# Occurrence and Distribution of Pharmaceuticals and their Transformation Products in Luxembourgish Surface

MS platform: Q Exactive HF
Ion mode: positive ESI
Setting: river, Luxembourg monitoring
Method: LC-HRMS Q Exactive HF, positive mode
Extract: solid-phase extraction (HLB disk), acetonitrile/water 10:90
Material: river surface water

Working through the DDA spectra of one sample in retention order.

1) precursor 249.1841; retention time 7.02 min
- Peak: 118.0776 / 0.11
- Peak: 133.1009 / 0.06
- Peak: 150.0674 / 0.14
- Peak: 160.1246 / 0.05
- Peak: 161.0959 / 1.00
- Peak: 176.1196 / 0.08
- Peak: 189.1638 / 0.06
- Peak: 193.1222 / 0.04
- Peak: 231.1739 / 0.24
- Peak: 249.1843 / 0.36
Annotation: Ion formula probably C16H25O2+. Confidence 0.86.
Peaks:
  m/z 118.0776 C9H10+•
  m/z 133.1009 C10H13+
  m/z 150.0674 C9H10O2+•
  m/z 161.0959 C11H13O+ (loss of C5H12O)
  m/z 189.1638 C14H21+ (loss of C2H4O2)
  m/z 193.1222 C12H17O2+ (loss of C4H8)
  m/z 231.1739 C16H23O+ (loss of H2O)
  m/z 249.1843 C16H25O2+ precursor

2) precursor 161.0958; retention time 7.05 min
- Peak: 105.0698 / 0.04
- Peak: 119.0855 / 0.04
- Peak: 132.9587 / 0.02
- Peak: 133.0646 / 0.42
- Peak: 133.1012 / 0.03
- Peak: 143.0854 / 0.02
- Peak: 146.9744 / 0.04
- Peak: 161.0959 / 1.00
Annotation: The ion is C11H13O+. Confidence 1.00.
Peaks:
  m/z 105.0698 C8H9+ (loss of C3H4O)
  m/z 119.0855 C9H11+ (loss of C2H2O)
  m/z 133.0646 C9H9O+ (loss of C2H4)
  m/z 133.1012 C10H13+ (loss of CO)
  m/z 143.0854 C11H11+ (loss of H2O)
  m/z 161.0959 C11H13O+ precursor

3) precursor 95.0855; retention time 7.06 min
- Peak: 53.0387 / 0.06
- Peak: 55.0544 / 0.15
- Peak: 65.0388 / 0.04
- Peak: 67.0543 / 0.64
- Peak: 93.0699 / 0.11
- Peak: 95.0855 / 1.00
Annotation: The ion is C7H11+. Confidence 1.00.
Peaks:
  m/z 53.0387 C4H5+ (loss of C3H6)
  m/z 55.0544 C4H7+ (loss of C3H4)
  m/z 65.0388 C5H5+ (loss of C2H6)
  m/z 67.0543 C5H7+ (loss of C2H4)
  m/z 95.0855 C7H11+ precursor

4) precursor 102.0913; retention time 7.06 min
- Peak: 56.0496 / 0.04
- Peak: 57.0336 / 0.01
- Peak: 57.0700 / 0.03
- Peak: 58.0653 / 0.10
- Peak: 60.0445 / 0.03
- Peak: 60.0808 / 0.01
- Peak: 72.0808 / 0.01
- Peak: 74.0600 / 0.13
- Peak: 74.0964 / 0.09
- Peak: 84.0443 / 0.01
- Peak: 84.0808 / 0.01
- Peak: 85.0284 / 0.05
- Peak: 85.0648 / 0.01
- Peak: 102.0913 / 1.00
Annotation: The ion is C5H12NO+. Confidence 1.00.
Peaks:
  m/z 56.0496 C3H6N+ (loss of C2H6O)
  m/z 57.0336 C3H5O+ (loss of C2H7N)
  m/z 57.0700 C4H9+ (loss of CH3NO)
  m/z 58.0653 C3H8N+ (loss of C2H4O)
  m/z 60.0445 C2H6NO+ (loss of C3H6)
  m/z 60.0808 C3H10N+ (loss of C2H2O)
  m/z 72.0808 C4H10N+ (loss of CH2O)
  m/z 74.0600 C3H8NO+ (loss of C2H4)
  m/z 74.0964 C4H12N+ (loss of CO)
  m/z 84.0808 C5H10N+ (loss of H2O)
  m/z 85.0648 C5H9O+ (loss of NH3)
  m/z 102.0913 C5H12NO+ precursor

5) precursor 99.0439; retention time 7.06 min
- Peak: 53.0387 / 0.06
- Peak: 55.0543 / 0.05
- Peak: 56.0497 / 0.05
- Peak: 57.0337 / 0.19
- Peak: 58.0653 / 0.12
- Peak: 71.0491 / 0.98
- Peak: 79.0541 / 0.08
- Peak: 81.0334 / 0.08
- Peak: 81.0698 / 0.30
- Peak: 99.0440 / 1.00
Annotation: The ion is C5H7O2+. Confidence 1.00.
Structure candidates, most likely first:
  30% Levulinic acid, CC(=O)CCC(=O)O as [M+H-H2O]+
  5% 2-methylbut-2-enedial, CC(C=O)=CC=O as [M+H]+
  3% alpha-Angelica lactone, CC1=CCC(=O)O1 as [M+H]+
  62% not listed
Peaks:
  m/z 53.0387 C4H5+ (loss of CH2O2)
  m/z 55.0543 C4H7+ (loss of CO2)
  m/z 57.0337 C3H5O+ (loss of C2H2O)
  m/z 71.0491 C4H7O+ (loss of CO)
  m/z 81.0334 C5H5O+ (loss of H2O)
  m/z 99.0440 C5H7O2+ precursor

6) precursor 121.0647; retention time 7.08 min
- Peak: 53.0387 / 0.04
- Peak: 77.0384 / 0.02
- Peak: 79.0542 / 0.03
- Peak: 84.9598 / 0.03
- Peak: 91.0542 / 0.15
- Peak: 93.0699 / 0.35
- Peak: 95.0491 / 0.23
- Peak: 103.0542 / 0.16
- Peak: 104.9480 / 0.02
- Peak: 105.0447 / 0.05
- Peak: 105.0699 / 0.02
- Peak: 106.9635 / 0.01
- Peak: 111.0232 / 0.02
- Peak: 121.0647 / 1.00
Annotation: The ion is C8H9O+. Confidence 1.00.
Peaks:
  m/z 53.0387 C4H5+ (loss of C4H4O)
  m/z 77.0384 C6H5+ (loss of C2H4O)
  m/z 79.0542 C6H7+ (loss of C2H2O)
  m/z 91.0542 C7H7+ (loss of CH2O)
  m/z 93.0699 C7H9+ (loss of CO)
  m/z 95.0491 C6H7O+ (loss of C2H2)
  m/z 103.0542 C8H7+ (loss of H2O)
  m/z 121.0647 C8H9O+ precursor

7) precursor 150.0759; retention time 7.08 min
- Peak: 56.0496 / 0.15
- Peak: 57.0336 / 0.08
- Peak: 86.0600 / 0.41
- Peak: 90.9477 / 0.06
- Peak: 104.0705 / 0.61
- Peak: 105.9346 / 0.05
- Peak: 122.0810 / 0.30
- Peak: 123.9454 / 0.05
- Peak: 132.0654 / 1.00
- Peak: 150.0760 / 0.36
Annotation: C5H12NO4+; most likely C5H11NO4 as [M+H]+. No structure assigned. Confidence 0.99.
Structure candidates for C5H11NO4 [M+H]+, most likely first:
  24% N-[1,3-dihydroxy-2-(hydroxymethyl)propan-2-yl]formamide, O=CNC(CO)(CO)CO
  6% N-(2,3,4-trihydroxybutyl)formamide, O=CNCC(O)C(O)CO
  70% not listed
Peaks:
  m/z 56.0496 C3H6N+ (loss of C2H6O4)
  m/z 57.0336 C3H5O+ (loss of C2H7NO3)
  m/z 86.0600 C4H8NO+ (loss of CH2O2 + H2O)
  m/z 104.0705 C4H10NO2+ (loss of CH2O2)
  m/z 122.0810 C4H12NO3+ (loss of CO)
  m/z 132.0654 C5H10NO3+ (loss of H2O)
  m/z 150.0760 C5H12NO4+ precursor

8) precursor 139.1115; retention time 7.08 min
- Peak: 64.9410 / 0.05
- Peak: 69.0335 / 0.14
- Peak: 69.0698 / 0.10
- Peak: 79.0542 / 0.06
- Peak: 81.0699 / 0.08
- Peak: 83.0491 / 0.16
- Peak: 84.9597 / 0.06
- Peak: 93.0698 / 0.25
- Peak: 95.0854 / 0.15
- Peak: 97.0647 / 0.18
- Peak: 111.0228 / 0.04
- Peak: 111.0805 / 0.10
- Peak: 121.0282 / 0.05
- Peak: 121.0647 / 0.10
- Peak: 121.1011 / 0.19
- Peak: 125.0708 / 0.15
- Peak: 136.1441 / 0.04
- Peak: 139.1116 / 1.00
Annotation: The ion is C9H15O+. Confidence 0.99.
Peaks:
  m/z 69.0335 C4H5O+ (loss of C5H10)
  m/z 69.0698 C5H9+ (loss of C4H6O)
  m/z 79.0542 C6H7+ (loss of C3H8O)
  m/z 81.0699 C6H9+ (loss of C3H6O)
  m/z 83.0491 C5H7O+ (loss of C4H8)
  m/z 93.0698 C7H9+ (loss of C2H6O)
  m/z 95.0854 C7H11+ (loss of C2H4O)
  m/z 97.0647 C6H9O+ (loss of C3H6)
  m/z 111.0805 C7H11O+ (loss of C2H4)
  m/z 121.1011 C9H13+ (loss of H2O)
  m/z 139.1116 C9H15O+ precursor

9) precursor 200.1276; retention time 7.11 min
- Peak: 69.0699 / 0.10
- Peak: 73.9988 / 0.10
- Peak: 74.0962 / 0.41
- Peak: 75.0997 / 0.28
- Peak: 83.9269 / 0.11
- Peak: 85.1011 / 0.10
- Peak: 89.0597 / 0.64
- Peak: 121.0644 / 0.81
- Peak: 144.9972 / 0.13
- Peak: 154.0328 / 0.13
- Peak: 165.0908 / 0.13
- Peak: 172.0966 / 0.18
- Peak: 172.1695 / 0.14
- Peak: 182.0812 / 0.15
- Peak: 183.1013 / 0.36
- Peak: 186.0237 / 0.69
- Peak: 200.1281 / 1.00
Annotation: The ion is C10H18NO3+. Class: Phenol ethers. Confidence 0.99.
Peaks:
  m/z 69.0699 C5H9+
  m/z 85.1011 C6H13+
  m/z 89.0597 C4H9O2+
  m/z 121.0644 C8H9O+ (loss of C2H9NO2)
  m/z 165.0908 C10H13O2+ (loss of H2O + NH3)
  m/z 172.0966 C8H14NO3+ (loss of C2H4)
  m/z 183.1013 C10H15O3+ (loss of NH3)
  m/z 200.1281 C10H18NO3+ precursor

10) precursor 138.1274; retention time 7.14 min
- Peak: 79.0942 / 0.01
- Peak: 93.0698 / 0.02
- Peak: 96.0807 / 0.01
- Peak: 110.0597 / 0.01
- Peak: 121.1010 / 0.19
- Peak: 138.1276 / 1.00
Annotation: The ion is C9H16N+. Confidence 1.00.
Peaks:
  m/z 93.0698 C7H9+ (loss of C2H7N)
  m/z 96.0807 C6H10N+ (loss of C3H6)
  m/z 121.1010 C9H13+ (loss of NH3)
  m/z 138.1276 C9H16N+ precursor

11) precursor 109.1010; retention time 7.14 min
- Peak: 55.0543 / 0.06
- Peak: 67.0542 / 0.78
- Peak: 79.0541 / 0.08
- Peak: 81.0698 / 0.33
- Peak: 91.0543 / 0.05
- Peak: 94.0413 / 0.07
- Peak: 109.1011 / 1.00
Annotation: The ion is C8H13+. Confidence 1.00.
Peaks:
  m/z 55.0543 C4H7+ (loss of C4H6)
  m/z 67.0542 C5H7+ (loss of C3H6)
  m/z 79.0541 C6H7+ (loss of C2H6)
  m/z 81.0698 C6H9+ (loss of C2H4)
  m/z 109.1011 C8H13+ precursor

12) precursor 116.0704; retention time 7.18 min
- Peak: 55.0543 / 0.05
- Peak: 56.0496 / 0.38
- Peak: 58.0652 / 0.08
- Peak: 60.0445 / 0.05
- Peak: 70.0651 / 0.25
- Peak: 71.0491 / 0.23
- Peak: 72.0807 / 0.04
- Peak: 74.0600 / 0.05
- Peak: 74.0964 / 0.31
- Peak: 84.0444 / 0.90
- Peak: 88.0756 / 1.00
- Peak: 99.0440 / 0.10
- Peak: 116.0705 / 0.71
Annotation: The ion is C5H10NO2+. Confidence 1.00.
Peaks:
  m/z 55.0543 C4H7+ (loss of CH3NO2)
  m/z 56.0496 C3H6N+ (loss of C2H4O2)
  m/z 58.0652 C3H8N+ (loss of C2H2O2)
  m/z 60.0445 C2H6NO+ (loss of C3H4O)
  m/z 70.0651 C4H8N+ (loss of CH2O2)
  m/z 71.0491 C4H7O+ (loss of CH3NO)
  m/z 72.0807 C4H10N+ (loss of CO2)
  m/z 74.0600 C3H8NO+ (loss of C2H2O)
  m/z 84.0444 C4H6NO+ (loss of CH4O)
  m/z 88.0756 C4H10NO+ (loss of CO)
  m/z 99.0440 C5H7O2+ (loss of NH3)
  m/z 116.0705 C5H10NO2+ precursor

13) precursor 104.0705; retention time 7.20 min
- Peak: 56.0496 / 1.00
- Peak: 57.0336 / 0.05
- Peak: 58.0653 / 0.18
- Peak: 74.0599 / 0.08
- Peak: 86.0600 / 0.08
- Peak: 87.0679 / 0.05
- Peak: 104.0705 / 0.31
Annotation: The ion is C4H10NO2+. Confidence 1.00.
Peaks:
  m/z 56.0496 C3H6N+ (loss of CH4O2)
  m/z 57.0336 C3H5O+ (loss of CH5NO)
  m/z 58.0653 C3H8N+ (loss of CH2O2)
  m/z 74.0599 C3H8NO+ (loss of CH2O)
  m/z 86.0600 C4H8NO+ (loss of H2O)
  m/z 104.0705 C4H10NO2+ precursor

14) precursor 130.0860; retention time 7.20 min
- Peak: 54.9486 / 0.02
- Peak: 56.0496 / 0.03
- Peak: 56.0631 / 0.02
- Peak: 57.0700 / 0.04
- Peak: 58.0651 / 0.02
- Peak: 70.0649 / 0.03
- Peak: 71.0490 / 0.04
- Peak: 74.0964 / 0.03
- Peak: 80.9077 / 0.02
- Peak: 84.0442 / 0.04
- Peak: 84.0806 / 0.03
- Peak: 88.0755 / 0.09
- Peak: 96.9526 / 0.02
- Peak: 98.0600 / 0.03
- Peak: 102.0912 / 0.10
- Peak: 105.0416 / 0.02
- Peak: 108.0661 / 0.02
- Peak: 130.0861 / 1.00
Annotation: The ion is C6H12NO2+. Confidence 1.00.
Peaks:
  m/z 56.0496 C3H6N+ (loss of C3H6O2)
  m/z 57.0700 C4H9+ (loss of C2H3NO2)
  m/z 58.0651 C3H8N+ (loss of C3H4O2)
  m/z 70.0649 C4H8N+ (loss of C2H4O2)
  m/z 71.0490 C4H7O+ (loss of C2H5NO)
  m/z 74.0964 C4H12N+ (loss of C2O2)
  m/z 84.0442 C4H6NO+ (loss of C2H6O)
  m/z 84.0806 C5H10N+ (loss of CH2O2)
  m/z 88.0755 C4H10NO+ (loss of C2H2O)
  m/z 98.0600 C5H8NO+ (loss of CH4O)
  m/z 102.0912 C5H12NO+ (loss of CO)
  m/z 130.0861 C6H12NO2+ precursor

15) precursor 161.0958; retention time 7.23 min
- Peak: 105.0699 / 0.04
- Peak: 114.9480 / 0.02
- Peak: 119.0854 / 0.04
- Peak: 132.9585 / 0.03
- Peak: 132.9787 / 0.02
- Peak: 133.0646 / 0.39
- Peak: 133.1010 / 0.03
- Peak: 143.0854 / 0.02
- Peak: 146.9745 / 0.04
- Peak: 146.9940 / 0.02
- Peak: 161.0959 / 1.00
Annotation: The ion is C11H13O+. Confidence 1.00.
Peaks:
  m/z 105.0699 C8H9+ (loss of C3H4O)
  m/z 119.0854 C9H11+ (loss of C2H2O)
  m/z 133.0646 C9H9O+ (loss of C2H4)
  m/z 133.1010 C10H13+ (loss of CO)
  m/z 143.0854 C11H11+ (loss of H2O)
  m/z 161.0959 C11H13O+ precursor

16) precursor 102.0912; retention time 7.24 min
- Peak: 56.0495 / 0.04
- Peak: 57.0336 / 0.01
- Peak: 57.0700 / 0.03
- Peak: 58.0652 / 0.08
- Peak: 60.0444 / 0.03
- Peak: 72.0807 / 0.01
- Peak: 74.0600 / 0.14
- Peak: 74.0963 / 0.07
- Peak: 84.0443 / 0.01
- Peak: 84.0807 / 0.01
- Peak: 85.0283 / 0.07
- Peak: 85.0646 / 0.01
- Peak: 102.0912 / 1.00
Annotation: The ion is C5H12NO+. Class: Carboxylic acids and derivatives. Confidence 1.00.
Peaks:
  m/z 56.0495 C3H6N+ (loss of C2H6O)
  m/z 57.0336 C3H5O+ (loss of C2H7N)
  m/z 57.0700 C4H9+ (loss of CH3NO)
  m/z 58.0652 C3H8N+ (loss of C2H4O)
  m/z 60.0444 C2H6NO+ (loss of C3H6)
  m/z 72.0807 C4H10N+ (loss of CH2O)
  m/z 74.0600 C3H8NO+ (loss of C2H4)
  m/z 74.0963 C4H12N+ (loss of CO)
  m/z 84.0807 C5H10N+ (loss of H2O)
  m/z 85.0646 C5H9O+ (loss of NH3)
  m/z 102.0912 C5H12NO+ precursor

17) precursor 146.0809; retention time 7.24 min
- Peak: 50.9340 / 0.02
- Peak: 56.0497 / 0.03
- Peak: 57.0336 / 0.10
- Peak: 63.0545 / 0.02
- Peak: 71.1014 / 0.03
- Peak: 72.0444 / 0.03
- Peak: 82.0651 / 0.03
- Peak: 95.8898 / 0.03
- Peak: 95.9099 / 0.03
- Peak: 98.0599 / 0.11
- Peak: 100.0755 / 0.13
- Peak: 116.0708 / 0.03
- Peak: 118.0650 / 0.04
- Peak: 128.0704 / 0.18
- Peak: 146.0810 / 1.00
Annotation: C6H12NO3+; most likely C6H11NO3 as [M+H]+. No structure assigned. Confidence 0.80.
Structure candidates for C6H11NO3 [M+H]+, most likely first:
  8% OCC12COCN1COC2
  4% 2-(hydroxymethyl)-5-methyl-3,4-dihydro-2H-pyrrole-3,4-diol, CC1=NC(CO)C(O)C1O
  88% not listed
Peaks:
  m/z 56.0497 C3H6N+ (loss of C3H6O3)
  m/z 57.0336 C3H5O+ (loss of C3H7NO2)
  m/z 72.0444 C3H6NO+ (loss of C3H6O2)
  m/z 82.0651 C5H8N+ (loss of CH2O2 + H2O)
  m/z 98.0599 C5H8NO+ (loss of CH4O2)
  m/z 100.0755 C5H10NO+ (loss of CH2O2)
  m/z 116.0708 C5H10NO2+ (loss of CH2O)
  m/z 128.0704 C6H10NO2+ (loss of H2O)
  m/z 146.0810 C6H12NO3+ precursor

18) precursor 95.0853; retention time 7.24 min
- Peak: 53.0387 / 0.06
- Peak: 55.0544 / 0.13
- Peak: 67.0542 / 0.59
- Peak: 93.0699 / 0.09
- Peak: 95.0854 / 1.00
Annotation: The ion is C7H11+. Confidence 1.00.
Peaks:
  m/z 53.0387 C4H5+ (loss of C3H6)
  m/z 55.0544 C4H7+ (loss of C3H4)
  m/z 67.0542 C5H7+ (loss of C2H4)
  m/z 95.0854 C7H11+ precursor

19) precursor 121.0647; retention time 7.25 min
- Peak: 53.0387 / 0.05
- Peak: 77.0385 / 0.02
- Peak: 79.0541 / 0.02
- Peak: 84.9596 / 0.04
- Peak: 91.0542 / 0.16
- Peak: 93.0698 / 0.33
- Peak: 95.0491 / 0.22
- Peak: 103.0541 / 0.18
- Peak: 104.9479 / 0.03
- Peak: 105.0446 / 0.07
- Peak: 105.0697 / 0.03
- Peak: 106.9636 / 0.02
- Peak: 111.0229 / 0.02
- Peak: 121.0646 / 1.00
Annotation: The ion is C8H9O+. Confidence 1.00.
Peaks:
  m/z 53.0387 C4H5+ (loss of C4H4O)
  m/z 77.0385 C6H5+ (loss of C2H4O)
  m/z 79.0541 C6H7+ (loss of C2H2O)
  m/z 91.0542 C7H7+ (loss of CH2O)
  m/z 93.0698 C7H9+ (loss of CO)
  m/z 95.0491 C6H7O+ (loss of C2H2)
  m/z 103.0541 C8H7+ (loss of H2O)
  m/z 121.0646 C8H9O+ precursor

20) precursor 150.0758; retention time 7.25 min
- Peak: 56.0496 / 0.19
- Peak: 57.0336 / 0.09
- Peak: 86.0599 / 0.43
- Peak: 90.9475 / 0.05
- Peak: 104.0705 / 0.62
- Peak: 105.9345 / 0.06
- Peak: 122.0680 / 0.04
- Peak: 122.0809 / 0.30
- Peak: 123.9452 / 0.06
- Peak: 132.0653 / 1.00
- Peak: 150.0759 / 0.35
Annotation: C5H12NO4+; most likely C5H11NO4 as [M+H]+. No structure assigned. Confidence 0.99.
Structure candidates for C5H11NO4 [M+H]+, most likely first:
  24% N-[1,3-dihydroxy-2-(hydroxymethyl)propan-2-yl]formamide, O=CNC(CO)(CO)CO
  6% N-(2,3,4-trihydroxybutyl)formamide, O=CNCC(O)C(O)CO
  70% not listed
Peaks:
  m/z 56.0496 C3H6N+ (loss of C2H6O4)
  m/z 57.0336 C3H5O+ (loss of C2H7NO3)
  m/z 86.0599 C4H8NO+ (loss of CH2O2 + H2O)
  m/z 104.0705 C4H10NO2+ (loss of CH2O2)
  m/z 122.0809 C4H12NO3+ (loss of CO)
  m/z 132.0653 C5H10NO3+ (loss of H2O)
  m/z 150.0759 C5H12NO4+ precursor

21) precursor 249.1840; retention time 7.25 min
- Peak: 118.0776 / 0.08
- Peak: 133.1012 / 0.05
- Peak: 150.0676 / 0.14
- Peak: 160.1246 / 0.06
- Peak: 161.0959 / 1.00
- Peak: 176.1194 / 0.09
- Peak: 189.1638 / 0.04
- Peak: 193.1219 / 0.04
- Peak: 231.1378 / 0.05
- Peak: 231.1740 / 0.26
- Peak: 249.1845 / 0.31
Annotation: Ion formula probably C16H25O2+. Confidence 0.86.
Peaks:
  m/z 133.1012 C10H13+
  m/z 150.0676 C9H10O2+•
  m/z 161.0959 C11H13O+ (loss of C5H12O)
  m/z 189.1638 C14H21+ (loss of C2H4O2)
  m/z 193.1219 C12H17O2+ (loss of C4H8)
  m/z 231.1740 C16H23O+ (loss of H2O)
  m/z 249.1845 C16H25O2+ precursor

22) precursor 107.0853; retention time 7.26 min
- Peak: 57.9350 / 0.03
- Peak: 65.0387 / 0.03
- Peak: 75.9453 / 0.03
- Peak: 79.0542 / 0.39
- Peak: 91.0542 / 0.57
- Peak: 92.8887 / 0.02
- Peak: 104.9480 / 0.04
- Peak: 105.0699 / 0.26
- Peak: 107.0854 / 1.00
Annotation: The ion is C8H11+. Confidence 1.00.
Structure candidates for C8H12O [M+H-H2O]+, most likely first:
  7% 2,5-dimethylcyclohexa-2,4-dien-1-ol, CC1=CC=C(C)C(O)C1
  6% 1,5-dimethylcyclohexa-2,4-dien-1-ol, CC1=CC=CC(C)(O)C1
  5% 1,4-dimethylcyclohexa-2,4-dien-1-ol, CC1=CCC(C)(O)C=C1
  82% not listed
Peaks:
  m/z 65.0387 C5H5+ (loss of C3H6)
  m/z 79.0542 C6H7+ (loss of C2H4)
  m/z 91.0542 C7H7+ (loss of CH4)
  m/z 107.0854 C8H11+ precursor

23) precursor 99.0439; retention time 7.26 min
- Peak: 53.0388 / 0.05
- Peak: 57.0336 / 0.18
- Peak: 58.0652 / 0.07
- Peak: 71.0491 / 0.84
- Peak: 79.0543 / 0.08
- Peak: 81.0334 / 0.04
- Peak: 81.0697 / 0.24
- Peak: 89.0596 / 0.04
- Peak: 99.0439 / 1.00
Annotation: The ion is C5H7O2+. Confidence 1.00.
Structure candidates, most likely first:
  30% Levulinic acid, CC(=O)CCC(=O)O as [M+H-H2O]+
  5% 2-methylbut-2-enedial, CC(C=O)=CC=O as [M+H]+
  3% alpha-Angelica lactone, CC1=CCC(=O)O1 as [M+H]+
  62% not listed
Peaks:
  m/z 53.0388 C4H5+ (loss of CH2O2)
  m/z 57.0336 C3H5O+ (loss of C2H2O)
  m/z 71.0491 C4H7O+ (loss of CO)
  m/z 81.0334 C5H5O+ (loss of H2O)
  m/z 99.0439 C5H7O2+ precursor

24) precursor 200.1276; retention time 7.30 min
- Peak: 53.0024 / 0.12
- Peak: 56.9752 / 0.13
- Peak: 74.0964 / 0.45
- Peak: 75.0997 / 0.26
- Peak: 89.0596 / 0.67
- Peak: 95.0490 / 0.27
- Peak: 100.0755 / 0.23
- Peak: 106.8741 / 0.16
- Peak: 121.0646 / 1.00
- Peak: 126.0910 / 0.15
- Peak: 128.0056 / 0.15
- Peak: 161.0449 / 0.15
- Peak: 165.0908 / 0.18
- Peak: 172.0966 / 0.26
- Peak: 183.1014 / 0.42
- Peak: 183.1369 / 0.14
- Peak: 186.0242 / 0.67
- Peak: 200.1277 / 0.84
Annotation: The ion is C10H18NO3+. Class: Phenol ethers. Confidence 0.99.
Peaks:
  m/z 53.0024 C3HO+
  m/z 89.0596 C4H9O2+
  m/z 95.0490 C6H7O+
  m/z 121.0646 C8H9O+ (loss of C2H9NO2)
  m/z 165.0908 C10H13O2+ (loss of H2O + NH3)
  m/z 172.0966 C8H14NO3+ (loss of C2H4)
  m/z 183.1014 C10H15O3+ (loss of NH3)
  m/z 200.1277 C10H18NO3+ precursor

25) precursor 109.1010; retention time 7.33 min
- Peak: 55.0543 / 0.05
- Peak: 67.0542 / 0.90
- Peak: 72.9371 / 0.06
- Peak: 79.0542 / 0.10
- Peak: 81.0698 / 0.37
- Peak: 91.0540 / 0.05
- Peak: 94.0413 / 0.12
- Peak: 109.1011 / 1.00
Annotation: The ion is C8H13+. Confidence 1.00.
Peaks:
  m/z 55.0543 C4H7+ (loss of C4H6)
  m/z 67.0542 C5H7+ (loss of C3H6)
  m/z 79.0542 C6H7+ (loss of C2H6)
  m/z 81.0698 C6H9+ (loss of C2H4)
  m/z 109.1011 C8H13+ precursor

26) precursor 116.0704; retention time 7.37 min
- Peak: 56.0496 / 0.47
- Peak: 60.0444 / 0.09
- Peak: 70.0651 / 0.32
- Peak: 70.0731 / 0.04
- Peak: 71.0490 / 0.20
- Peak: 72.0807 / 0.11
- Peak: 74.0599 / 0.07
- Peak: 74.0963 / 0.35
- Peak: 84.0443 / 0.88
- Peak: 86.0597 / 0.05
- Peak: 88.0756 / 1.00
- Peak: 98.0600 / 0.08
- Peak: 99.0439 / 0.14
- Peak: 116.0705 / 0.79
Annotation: C5H10NO2+; most likely C5H9NO2 as [M+H]+. No structure assigned. Confidence 0.91.
Peaks:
  m/z 56.0496 C3H6N+ (loss of C2H4O2)
  m/z 60.0444 C2H6NO+ (loss of C3H4O)
  m/z 70.0651 C4H8N+ (loss of CH2O2)
  m/z 71.0490 C4H7O+ (loss of CH3NO)
  m/z 72.0807 C4H10N+ (loss of CO2)
  m/z 74.0599 C3H8NO+ (loss of C2H2O)
  m/z 84.0443 C4H6NO+ (loss of CH4O)
  m/z 86.0597 C4H8NO+ (loss of CH2O)
  m/z 88.0756 C4H10NO+ (loss of CO)
  m/z 98.0600 C5H8NO+ (loss of H2O)
  m/z 99.0439 C5H7O2+ (loss of NH3)
  m/z 116.0705 C5H10NO2+ precursor

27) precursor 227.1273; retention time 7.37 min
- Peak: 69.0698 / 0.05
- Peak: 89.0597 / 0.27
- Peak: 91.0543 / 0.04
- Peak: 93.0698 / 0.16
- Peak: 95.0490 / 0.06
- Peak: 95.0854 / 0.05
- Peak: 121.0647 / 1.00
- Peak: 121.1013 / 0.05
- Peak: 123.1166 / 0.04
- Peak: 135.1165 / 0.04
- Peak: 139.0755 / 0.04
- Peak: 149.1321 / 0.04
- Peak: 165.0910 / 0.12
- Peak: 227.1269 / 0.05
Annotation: Ion formula probably C12H19O4+. Confidence 0.82.
Peaks:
  m/z 69.0698 C5H9+
  m/z 89.0597 C4H9O2+
  m/z 91.0543 C7H7+
  m/z 93.0698 C7H9+
  m/z 95.0490 C6H7O+
  m/z 95.0854 C7H11+
  m/z 121.0647 C8H9O+
  m/z 121.1013 C9H13+
  m/z 123.1166 C9H15+
  m/z 135.1165 C10H15+ (loss of C2H4O4)
  m/z 139.0755 C8H11O2+ (loss of C4H8O2)
  m/z 149.1321 C11H17+ (loss of CH2O4)
  m/z 165.0910 C10H13O2+ (loss of C2H6O2)
  m/z 227.1269 C12H19O4+ precursor

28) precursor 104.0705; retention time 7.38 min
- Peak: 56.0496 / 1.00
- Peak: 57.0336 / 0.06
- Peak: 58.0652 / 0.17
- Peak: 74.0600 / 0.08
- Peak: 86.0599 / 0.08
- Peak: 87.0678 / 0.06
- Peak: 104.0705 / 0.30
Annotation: The ion is C4H10NO2+. Confidence 1.00.
Peaks:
  m/z 56.0496 C3H6N+ (loss of CH4O2)
  m/z 57.0336 C3H5O+ (loss of CH5NO)
  m/z 58.0652 C3H8N+ (loss of CH2O2)
  m/z 74.0600 C3H8NO+ (loss of CH2O)
  m/z 86.0599 C4H8NO+ (loss of H2O)
  m/z 104.0705 C4H10NO2+ precursor

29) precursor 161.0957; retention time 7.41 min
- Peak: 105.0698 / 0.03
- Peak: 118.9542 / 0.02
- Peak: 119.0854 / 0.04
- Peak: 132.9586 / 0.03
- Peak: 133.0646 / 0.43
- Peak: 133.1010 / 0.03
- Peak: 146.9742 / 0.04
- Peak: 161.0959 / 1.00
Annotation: The ion is C11H13O+. Confidence 1.00.
Peaks:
  m/z 105.0698 C8H9+ (loss of C3H4O)
  m/z 119.0854 C9H11+ (loss of C2H2O)
  m/z 133.0646 C9H9O+ (loss of C2H4)
  m/z 133.1010 C10H13+ (loss of CO)
  m/z 161.0959 C11H13O+ precursor
